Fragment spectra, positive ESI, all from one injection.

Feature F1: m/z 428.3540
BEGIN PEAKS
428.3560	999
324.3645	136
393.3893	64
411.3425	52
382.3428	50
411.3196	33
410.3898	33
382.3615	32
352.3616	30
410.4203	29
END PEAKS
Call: Unassigned. Retention 4.5 min.

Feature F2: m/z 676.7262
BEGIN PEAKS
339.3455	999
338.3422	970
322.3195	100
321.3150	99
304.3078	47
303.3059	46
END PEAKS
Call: No confident match or formula. Retention 4.6 min.

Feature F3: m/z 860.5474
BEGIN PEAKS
385.2744	999 "C25H37O3+"
361.2740	878 "C23H37O3+"
860.5452	633 "C48H79NO10P+ (precursor)"
843.5139	488 "C48H76O10P+ (loss of NH3)"
825.5134	131
671.5067	34
269.2244	26
675.6381	23
END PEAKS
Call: Best ion formula, uncertain: C48H79NO10P+. Retention 4.6 min.

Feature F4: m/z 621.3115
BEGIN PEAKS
621.3125	999 "C33H51O7P2+ (precursor)"
509.1860	284 "C25H35O7P2+ (loss of C8H16)"
565.2477	194 "C29H43O7P2+ (loss of C4H8)"
453.1241	80 "C21H27O7P2+ (loss of C12H24)"
335.1790	49 "C26H23+"
223.0525	49 "C11H12O3P+"
279.1154	49
271.2045	34 "C19H27O+"
397.0625	15
433.1565	15 "C19H31O7P2+ (loss of C14H20)"
END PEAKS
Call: C33H51O7P2+; most likely C33H50O7P2 as [M+H]+. No structure assigned. Class: Benzene and substituted derivatives. Confidence 0.93. Retention 4.7 min.
Candidates for C33H50O7P2 [M+H]+, with the chance of each: CC(C)(C)c1ccc(OP2OCC3(CO2)COP(=O)(Oc2ccc(C(C)(C)C)cc2C(C)(C)C)OC3)c(C(C)(C)C)c1: 0.30 | CC(C)(C)c1ccc(OP2(=O)OCC3(CO2)COP(=O)(c2ccc(C(C)(C)C)cc2C(C)(C)C)OC3)c(C(C)(C)C)c1 (in silico): 0.04 | not listed: 0.66

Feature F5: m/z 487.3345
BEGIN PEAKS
487.3348	999 "C30H48O3P+ (precursor)"
375.2088	894 "C22H32O3P+ (loss of C8H16)"
431.2718	599 "C26H40O3P+ (loss of C4H8)"
319.1466	300 "C18H24O3P+ (loss of C12H24)"
263.0836	160
END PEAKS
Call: C30H48O3P+; most likely C30H47O3P as [M+H]+. No structure assigned. Class: Benzene and substituted derivatives. Confidence 0.98. Retention 5.0 min.
Candidates for C30H47O3P [M+H]+, with the chance of each: CCP(=O)(Oc1ccc(C(C)(C)C)cc1C(C)(C)C)Oc1ccc(C(C)(C)C)cc1C(C)(C)C (in silico): 0.08 | bis(2,4-ditert-butyl-6-methylphenyl) hydrogen phosphite, Cc1cc(C(C)(C)C)cc(C(C)(C)C)c1OP(O)Oc1c(C)cc(C(C)(C)C)cc1C(C)(C)C: 0.06 | bis(2,4-ditert-butylphenyl) ethyl phosphite, CCOP(Oc1ccc(C(C)(C)C)cc1C(C)(C)C)Oc1ccc(C(C)(C)C)cc1C(C)(C)C: 0.04 | bis(2,6-ditert-butyl-4-methylphenyl) hydrogen phosphite, Cc1cc(C(C)(C)C)c(OP(O)Oc2c(C(C)(C)C)cc(C)cc2C(C)(C)C)c(C(C)(C)C)c1: 0.04 | not listed: 0.78

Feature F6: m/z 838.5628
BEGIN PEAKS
339.2890	999 "C21H39O3+"
385.2718	679
838.5610	529 "C46H81NO10P+ (precursor)"
821.5358	357 "C46H78O10P+ (loss of NH3)"
803.5229	130 "C46H76O9P+ (loss of H2O + NH3)"
649.5143	49
END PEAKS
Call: Best ion formula, uncertain: C46H81NO10P+. Retention 5.1 min.

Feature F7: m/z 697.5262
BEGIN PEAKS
697.5285	999 "C37H75N2NaO6P+ (precursor)"
638.4484	244 "C34H66NNaO6P+ (loss of C3H9N)"
514.4636	184
695.2587	26
638.4133	25
639.5656	17
615.4857	16
599.4938	16
419.3581	13 "C24H48N2NaO2+"
637.4106	12
END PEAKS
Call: [M+Na]+ of SM 32:1;O2, C37H75N2O6P. Confidence 0.91. Retention 5.2 min.

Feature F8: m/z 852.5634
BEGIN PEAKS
575.5048	999 "C37H67O4+"
852.5593	511 "C43H83NO13P+ (precursor)"
835.5432	184
184.0720	29
END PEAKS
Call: Lipid: PI 34:2 (C43H79O13P, [M+NH4]+). Retention 5.3 min.

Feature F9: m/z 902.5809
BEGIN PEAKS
625.5204	999 "C41H69O4+"
902.5760	223 "C47H85NO13P+ (precursor)"
885.5561	180
339.2887	53 "C21H39O3+"
END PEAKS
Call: C47H85NO13P+; most likely C47H81O13P as [M+NH4]+. No structure assigned. Class: Glycerophospholipids. Confidence 1.00. Retention 5.4 min.

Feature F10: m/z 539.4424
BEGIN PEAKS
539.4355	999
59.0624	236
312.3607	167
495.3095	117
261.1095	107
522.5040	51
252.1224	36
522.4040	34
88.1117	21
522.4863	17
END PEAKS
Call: Unknown. Retention 5.5 min.

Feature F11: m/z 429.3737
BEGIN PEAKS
429.3733	999 "C29H49O2+ (precursor)"
165.0906	153 "C10H13O2+"
88.1123	32
191.1095	28
219.1364	28 "C14H19O2+"
383.3326	26 "C27H43O+ (loss of C2H6O)"
135.0804	25 "C9H11O+"
205.1199	23
359.3015	19
412.3756	19
END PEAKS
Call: Ion formula C29H49O2+; adduct and structure open. Confidence 0.98. Retention 5.5 min.

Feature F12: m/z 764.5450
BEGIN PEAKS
575.5053	999 "C37H67O4+ (loss of C3H12NO6P)"
764.5342	550 "C40H79NO10P+ (precursor)"
747.5057	136
354.3776	113
579.5426	84
579.5211	82
623.5134	81 "C38H72O4P+ (loss of C2H7NO6)"
312.3674	71
413.2614	54
382.4081	53
END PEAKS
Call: phosphatidylglycerol (or its isomer BMP); PG 34:2; C40H75O10P; [M+NH4]+. Retention 5.5 min.

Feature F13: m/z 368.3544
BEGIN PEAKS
282.3151	999 "C19H40N+ (loss of C4H6O2)"
368.3521	784 "C23H46NO2+ (precursor)"
326.3419	597 "C21H44NO+ (loss of C2H2O)"
308.3311	155 "C21H42N+ (loss of C2H4O2)"
312.3253	49 "C20H42NO+ (loss of C3H4O)"
324.3253	32
70.0663	29
298.3097	23
END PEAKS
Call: Ion formula C23H46NO2+; adduct and structure open. Confidence 0.98. Retention 5.5 min.

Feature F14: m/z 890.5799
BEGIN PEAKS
613.5218	999
890.5793	198 "C46H85NO13P+ (precursor)"
873.5515	175 "C46H82O13P+ (loss of NH3)"
327.2899	53 "C20H39O3+"
END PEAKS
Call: Ion formula C46H85NO13P+; adduct and structure open. Confidence 0.99. Retention 5.6 min.

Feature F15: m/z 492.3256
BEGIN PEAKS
475.2993	999 "C28H44O4P+ (loss of NH3)"
363.1733	739 "C20H28O4P+ (loss of C8H19N)"
419.2355	538 "C24H36O4P+ (loss of C4H11N)"
492.3239	354 "C28H47NO4P+ (precursor)"
307.1101	284 "C16H20O4P+ (loss of C12H27N)"
251.0478	198
END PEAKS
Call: C28H47NO4P+; most likely C28H43O4P as [M+NH4]+. No structure assigned. Class: Organic phosphoric acids and derivatives. Confidence 0.94. Retention 5.7 min.
Candidates for C28H43O4P [M+NH4]+, with the chance of each: bis(2,4-ditert-butylphenyl) hydrogen phosphate, CC(C)(C)c1ccc(OP(=O)(O)Oc2ccc(C(C)(C)C)cc2C(C)(C)C)c(C(C)(C)C)c1: 0.63 | not listed: 0.37

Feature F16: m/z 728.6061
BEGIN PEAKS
710.5948	999 "C42H80NO7+ (loss of H2O)"
728.6021	672 "C42H82NO8+ (precursor)"
548.5396	452 "C36H70NO2+ (loss of C6H12O6)"
264.2685	312 "C18H34N+"
530.5351	106
184.0747	75
252.2706	60
338.3759	51 "C23H48N+"
298.3469	43 "C20H44N+"
282.2820	42
END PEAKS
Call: Fragments are those of a hexosylceramide. Mass fits HexCer 18:1;O2/18:0, C42H81NO8, as [M+H]+. Double-bond positions are not determined. Retention 5.7 min.

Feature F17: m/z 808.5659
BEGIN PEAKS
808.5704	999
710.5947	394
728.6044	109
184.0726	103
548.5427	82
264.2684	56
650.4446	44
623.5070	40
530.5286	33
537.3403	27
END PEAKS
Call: Unknown. Retention 5.7 min.

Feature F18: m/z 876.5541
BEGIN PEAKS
876.5557	999 "C50H80NNaO8P+ (precursor)"
693.4880	113
817.4766	104 "C47H71NaO8P+ (loss of C3H9N)"
691.6566	29
298.3477	14 "C20H44N+"
873.7590	8
817.5305	8
671.5040	6
END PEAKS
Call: [M+Na]+ of PC 42:10, C50H80NO8P. Confidence 0.90. Retention 5.7 min.

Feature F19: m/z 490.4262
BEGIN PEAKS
490.4274	999 "C31H56NO3+ (precursor)"
472.4169	908 "C31H54NO2+ (loss of H2O)"
282.3159	395 "C19H40N+"
324.3278	124 "C21H42NO+ (loss of C10H14O2)"
299.3514	41
473.3226	31
298.3435	27
352.3556	19
END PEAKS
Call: Ion formula C31H56NO3+; adduct and structure open. Confidence 0.98. Retention 5.8 min.

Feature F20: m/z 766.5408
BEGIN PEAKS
766.5425	999 "C43H77NO8P+ (precursor)"
298.3460	418 "C20H44N+"
623.5066	378 "C41H67O4+ (loss of C2H10NO4P)"
577.5221	275
625.5242	205
749.5302	95 "C43H76NO7P+•"
579.5190	31
725.5561	29
413.2602	22
467.3753	20
END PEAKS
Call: PE 38:5, C43H76NO8P, [M+H]+; phosphatidylethanolamine by its class-specific fragments. Retention 5.8 min.

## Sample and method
Species: Mus musculus
Time: 24 weeks of age
Strain: C57BL/6
Treatment: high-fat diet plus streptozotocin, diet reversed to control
Material: dorsal root ganglia
Study: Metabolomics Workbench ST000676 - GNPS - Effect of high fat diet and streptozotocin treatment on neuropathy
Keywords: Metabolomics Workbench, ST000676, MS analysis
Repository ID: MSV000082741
